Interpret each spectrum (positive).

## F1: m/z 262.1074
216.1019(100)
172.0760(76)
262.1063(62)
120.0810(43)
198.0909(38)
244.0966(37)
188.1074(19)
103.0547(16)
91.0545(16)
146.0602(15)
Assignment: No confident match or formula. Eluted at 151 s.

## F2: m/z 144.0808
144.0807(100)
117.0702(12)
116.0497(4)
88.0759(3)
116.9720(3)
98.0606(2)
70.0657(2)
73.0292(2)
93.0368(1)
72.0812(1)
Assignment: Main product ions: 117.0702 C9H9+, 116.0497 C8H6N+. The ion is C10H10N+. (p = 1.00). Eluted at 153 s.

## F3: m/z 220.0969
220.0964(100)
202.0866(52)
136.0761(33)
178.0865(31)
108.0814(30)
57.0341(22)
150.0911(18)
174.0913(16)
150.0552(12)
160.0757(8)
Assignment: Assigned ions: 202.0866 C12H12NO2+, 178.0865 C10H12NO2+, 150.0911 C9H12NO+, 136.0761 C8H10NO+, 108.0814 C7H10N+, 57.0341 C3H5O+. The ion is C12H14NO3+. (p = 1.00). Eluted at 153 s.

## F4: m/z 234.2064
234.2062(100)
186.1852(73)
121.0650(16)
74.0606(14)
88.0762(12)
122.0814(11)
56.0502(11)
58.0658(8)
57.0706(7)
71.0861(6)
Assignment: Fragments: 186.1852 C11H24NO+, 122.0814 C4H12NO3+, 88.0762 C4H10NO+, 74.0606 C3H8NO+, 58.0658 C3H8N+, 56.0502 C3H6N+. The ion is C12H28NO3+. Class: Organonitrogen compounds. (p = 0.99). Eluted at 156 s.

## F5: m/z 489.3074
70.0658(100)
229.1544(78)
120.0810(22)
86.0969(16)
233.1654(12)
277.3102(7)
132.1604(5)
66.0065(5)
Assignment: Main product ions: 229.1544 C11H21N2O3+, 70.0658 C4H8N+. C26H41N4O5+; most likely C26H40N4O5 as [M+H]+. No structure assigned. Class: Polypeptides. (p = 0.90). Eluted at 157 s.

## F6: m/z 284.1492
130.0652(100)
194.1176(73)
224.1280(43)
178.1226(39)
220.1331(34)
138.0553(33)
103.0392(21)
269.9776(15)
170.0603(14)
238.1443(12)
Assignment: Assigned ions: 224.1280 C12H18NO3+, 220.1331 C13H18NO2+, 194.1176 C11H16NO2+, 178.1226 C11H16NO+, 138.0553 C7H8NO2+, 130.0652 C9H8N+. The ion is C14H22NO5+. Class: Carboxylic acids and derivatives. (p = 0.93). Eluted at 158 s.

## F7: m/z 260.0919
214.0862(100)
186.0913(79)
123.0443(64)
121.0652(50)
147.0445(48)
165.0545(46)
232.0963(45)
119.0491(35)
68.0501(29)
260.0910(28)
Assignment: Fragment formulas: 214.0862 C13H12NO2+, 186.0913 C12H12NO+. C14H14NO4+; most likely C14H13NO4 as [M+H]+. No structure assigned. (p = 0.93). Eluted at 159 s.
Candidates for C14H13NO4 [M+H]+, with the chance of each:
  O=Cc1cccn1C(Cc1ccc(O)cc1)C(=O)O (in silico) (0.19)
  something else (0.81)

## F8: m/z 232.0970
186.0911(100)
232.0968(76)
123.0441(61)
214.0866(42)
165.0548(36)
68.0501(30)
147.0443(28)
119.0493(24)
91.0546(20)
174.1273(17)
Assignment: Assigned ions: 214.0866 C13H12NO2+, 186.0911 C12H12NO+, 123.0441 C7H7O2+. C13H14NO3+; most likely C13H13NO3 as [M+H]+. No structure assigned. (p = 0.95). Eluted at 163 s.
Candidates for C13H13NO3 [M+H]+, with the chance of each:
  3-(4-hydroxyphenyl)-2-pyrrol-1-ylpropanoic acid, O=C(O)C(Cc1ccc(O)cc1)n1cccc1 (0.46)
  something else (0.54)

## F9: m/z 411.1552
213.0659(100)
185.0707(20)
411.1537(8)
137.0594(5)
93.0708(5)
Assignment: No confident match or formula. Eluted at 164 s.

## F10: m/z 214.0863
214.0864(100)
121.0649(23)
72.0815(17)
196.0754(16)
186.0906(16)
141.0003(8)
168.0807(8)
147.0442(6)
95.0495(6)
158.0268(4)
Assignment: The ion is C13H12NO2+. (p = 1.00). Eluted at 165 s.

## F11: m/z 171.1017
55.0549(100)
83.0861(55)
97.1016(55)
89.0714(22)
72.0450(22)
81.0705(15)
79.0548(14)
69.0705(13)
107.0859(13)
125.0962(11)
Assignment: The ion is C9H15O3+. Class: Lactones. (p = 1.00). Eluted at 166 s.

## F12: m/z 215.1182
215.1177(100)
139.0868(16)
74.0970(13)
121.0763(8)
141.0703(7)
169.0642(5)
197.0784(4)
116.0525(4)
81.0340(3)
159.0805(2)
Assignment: Assigned ions: 141.0703 C11H9+, 139.0868 C7H11N2O+, 121.0763 C7H9N2+. C13H15N2O+; most likely C13H14N2O as [M+H]+. No structure assigned. (p = 0.91). Eluted at 167 s.
Candidates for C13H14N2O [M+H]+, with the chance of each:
  4-[(5,6-dimethylpyrazin-2-yl)methyl]phenol, Cc1ncc(Cc2ccc(O)cc2)nc1C (0.11)
  Cc1cnc(C)c(Cc2ccc(O)cc2)n1 (in silico) (0.05)
  something else (0.84)

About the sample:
The study covers: Botrytis cinerea, Bacillus subtilis
MS platform: Q Exactive HF
Preparation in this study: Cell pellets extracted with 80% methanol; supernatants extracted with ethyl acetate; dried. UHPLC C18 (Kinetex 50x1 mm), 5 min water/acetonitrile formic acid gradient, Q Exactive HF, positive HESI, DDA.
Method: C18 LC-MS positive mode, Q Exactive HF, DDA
Study: Botrytis-Bacillus - Interaction
